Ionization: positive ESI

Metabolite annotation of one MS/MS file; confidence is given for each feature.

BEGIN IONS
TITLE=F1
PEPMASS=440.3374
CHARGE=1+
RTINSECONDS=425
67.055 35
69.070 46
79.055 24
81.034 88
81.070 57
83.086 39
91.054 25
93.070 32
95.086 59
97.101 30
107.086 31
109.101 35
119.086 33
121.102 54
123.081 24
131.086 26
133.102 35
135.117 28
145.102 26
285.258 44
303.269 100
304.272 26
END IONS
Likely formula C25H42O5 ([M+NH4]+, ion C25H46NO5+). Class: Fatty Acyls.
Fragment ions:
- m/z 67.055 C5H7+
- m/z 69.070 C5H9+
- m/z 79.055 C6H7+
- m/z 81.034 C5H5O+
- m/z 81.070 C6H9+
- m/z 83.086 C6H11+
- m/z 91.054 C7H7+
- m/z 93.070 C7H9+
- m/z 95.086 C7H11+
- m/z 97.101 C7H13+
- m/z 107.086 C8H11+
- m/z 109.101 C8H13+
- m/z 119.086 C9H11+
- m/z 121.102 C9H13+
- m/z 123.081 C8H11O+
- m/z 131.086 C10H11+
- m/z 133.102 C10H13+
- m/z 135.117 C10H15+
- m/z 145.102 C11H13+
- m/z 303.269 C21H35O+

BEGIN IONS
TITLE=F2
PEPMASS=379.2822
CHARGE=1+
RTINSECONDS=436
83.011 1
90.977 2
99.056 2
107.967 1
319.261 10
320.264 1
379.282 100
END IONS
Likely formula C21H40O4 ([M+Na]+, ion C21H40NaO4+). Class: Fatty Acyls.
Fragment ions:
- m/z 83.011 C2H4NaO2+
- m/z 319.261 C19H36NaO2+
- m/z 379.282 C21H40NaO4+ precursor
Candidates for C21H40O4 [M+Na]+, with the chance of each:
- methyl 9-acetyloxyoctadecanoate, CCCCCCCCCC(CCCCCCCC(=O)OC)OC(C)=O (6%)
- methyl 10-acetyloxyoctadecanoate, CCCCCCCCC(CCCCCCCCC(=O)OC)OC(C)=O (5%)
- methyl 6-acetyloxyoctadecanoate, CCCCCCCCCCCCC(CCCCC(=O)OC)OC(C)=O (4%)
- something else (85%)

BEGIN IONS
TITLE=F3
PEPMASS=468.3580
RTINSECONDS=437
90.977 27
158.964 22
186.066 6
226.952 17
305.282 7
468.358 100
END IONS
No annotation.

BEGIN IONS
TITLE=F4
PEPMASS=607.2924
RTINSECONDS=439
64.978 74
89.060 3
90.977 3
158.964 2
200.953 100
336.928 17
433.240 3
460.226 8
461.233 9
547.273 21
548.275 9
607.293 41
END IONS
Unknown.

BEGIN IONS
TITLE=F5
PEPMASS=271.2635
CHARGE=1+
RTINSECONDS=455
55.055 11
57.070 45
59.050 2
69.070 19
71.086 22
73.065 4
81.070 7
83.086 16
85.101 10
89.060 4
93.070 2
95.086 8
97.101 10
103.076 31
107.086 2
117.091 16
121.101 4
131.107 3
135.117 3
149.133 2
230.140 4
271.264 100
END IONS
Likely formula C17H34O2 ([M+H]+, ion C17H35O2+). Class: Fatty Acyls.
Fragment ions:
- m/z 55.055 C4H7+
- m/z 57.070 C4H9+
- m/z 59.050 C3H7O+
- m/z 69.070 C5H9+
- m/z 71.086 C5H11+
- m/z 73.065 C4H9O+
- m/z 81.070 C6H9+
- m/z 83.086 C6H11+
- m/z 85.101 C6H13+
- m/z 93.070 C7H9+
- m/z 95.086 C7H11+
- m/z 97.101 C7H13+
- m/z 103.076 C5H11O2+
- m/z 117.091 C6H13O2+
- m/z 121.101 C9H13+
- m/z 131.107 C7H15O2+
- m/z 135.117 C10H15+
- m/z 149.133 C11H17+
- m/z 271.264 C17H35O2+ precursor
Candidates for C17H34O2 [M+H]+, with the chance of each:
- Methyl hexadecanoate, CCCCCCCCCCCCCCCC(=O)OC (38%)
- something else (62%)

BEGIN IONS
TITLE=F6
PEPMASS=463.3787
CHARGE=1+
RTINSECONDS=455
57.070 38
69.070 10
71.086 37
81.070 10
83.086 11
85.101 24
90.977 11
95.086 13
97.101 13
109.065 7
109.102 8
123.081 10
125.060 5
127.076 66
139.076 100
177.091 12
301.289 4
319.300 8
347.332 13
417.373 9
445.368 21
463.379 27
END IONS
Composition C29H51O4+; not identified further.
Fragment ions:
- m/z 57.070 C4H9+
- m/z 69.070 C5H9+
- m/z 71.086 C5H11+
- m/z 81.070 C6H9+
- m/z 83.086 C6H11+
- m/z 85.101 C6H13+
- m/z 95.086 C7H11+
- m/z 97.101 C7H13+
- m/z 109.065 C7H9O+
- m/z 109.102 C8H13+
- m/z 123.081 C8H11O+
- m/z 125.060 C7H9O2+
- m/z 127.076 C7H11O2+
- m/z 139.076 C8H11O2+
- m/z 177.091 C11H13O2+
- m/z 301.289 C22H37+
- m/z 319.300 C22H39O+
- m/z 347.332 C24H43O+
- m/z 417.373 C28H49O2+
- m/z 445.368 C29H49O3+
- m/z 463.379 C29H51O4+ precursor

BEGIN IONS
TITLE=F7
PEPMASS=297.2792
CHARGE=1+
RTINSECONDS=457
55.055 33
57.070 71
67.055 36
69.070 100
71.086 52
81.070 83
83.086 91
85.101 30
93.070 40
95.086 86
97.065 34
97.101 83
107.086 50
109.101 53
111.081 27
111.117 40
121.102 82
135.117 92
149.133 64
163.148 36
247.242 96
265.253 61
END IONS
Composition C19H37O2+; not identified further.
Fragment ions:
- m/z 55.055 C4H7+
- m/z 57.070 C4H9+
- m/z 67.055 C5H7+
- m/z 69.070 C5H9+
- m/z 71.086 C5H11+
- m/z 81.070 C6H9+
- m/z 83.086 C6H11+
- m/z 85.101 C6H13+
- m/z 93.070 C7H9+
- m/z 95.086 C7H11+
- m/z 97.065 C6H9O+
- m/z 97.101 C7H13+
- m/z 107.086 C8H11+
- m/z 109.101 C8H13+
- m/z 111.081 C7H11O+
- m/z 111.117 C8H15+
- m/z 121.102 C9H13+
- m/z 135.117 C10H15+
- m/z 149.133 C11H17+
- m/z 163.148 C12H19+
- m/z 247.242 C18H31+
- m/z 265.253 C18H33O+

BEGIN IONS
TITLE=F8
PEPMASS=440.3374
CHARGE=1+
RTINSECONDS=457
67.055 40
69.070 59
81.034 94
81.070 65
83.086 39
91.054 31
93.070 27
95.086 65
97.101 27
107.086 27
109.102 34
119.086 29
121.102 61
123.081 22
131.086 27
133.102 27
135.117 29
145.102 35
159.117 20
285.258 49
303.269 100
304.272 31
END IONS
Likely formula C25H42O5 ([M+NH4]+, ion C25H46NO5+). Class: Fatty Acyls.
Fragment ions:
- m/z 67.055 C5H7+
- m/z 69.070 C5H9+
- m/z 81.034 C5H5O+
- m/z 81.070 C6H9+
- m/z 83.086 C6H11+
- m/z 91.054 C7H7+
- m/z 93.070 C7H9+
- m/z 95.086 C7H11+
- m/z 97.101 C7H13+
- m/z 107.086 C8H11+
- m/z 109.102 C8H13+
- m/z 119.086 C9H11+
- m/z 121.102 C9H13+
- m/z 123.081 C8H11O+
- m/z 131.086 C10H11+
- m/z 133.102 C10H13+
- m/z 135.117 C10H15+
- m/z 145.102 C11H13+
- m/z 159.117 C12H15+
- m/z 303.269 C21H35O+

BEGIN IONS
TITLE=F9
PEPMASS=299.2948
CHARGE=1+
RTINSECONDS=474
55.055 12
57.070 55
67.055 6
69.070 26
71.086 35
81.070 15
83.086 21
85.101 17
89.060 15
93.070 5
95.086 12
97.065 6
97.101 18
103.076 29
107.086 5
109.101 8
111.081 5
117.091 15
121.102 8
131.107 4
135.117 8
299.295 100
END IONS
Likely formula C19H38O2 ([M+H]+, ion C19H39O2+).
Fragment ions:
- m/z 55.055 C4H7+
- m/z 57.070 C4H9+
- m/z 67.055 C5H7+
- m/z 69.070 C5H9+
- m/z 71.086 C5H11+
- m/z 81.070 C6H9+
- m/z 83.086 C6H11+
- m/z 85.101 C6H13+
- m/z 93.070 C7H9+
- m/z 95.086 C7H11+
- m/z 97.065 C6H9O+
- m/z 97.101 C7H13+
- m/z 103.076 C5H11O2+
- m/z 107.086 C8H11+
- m/z 109.101 C8H13+
- m/z 111.081 C7H11O+
- m/z 117.091 C6H13O2+
- m/z 121.102 C9H13+
- m/z 131.107 C7H15O2+
- m/z 135.117 C10H15+
- m/z 299.295 C19H39O2+ precursor
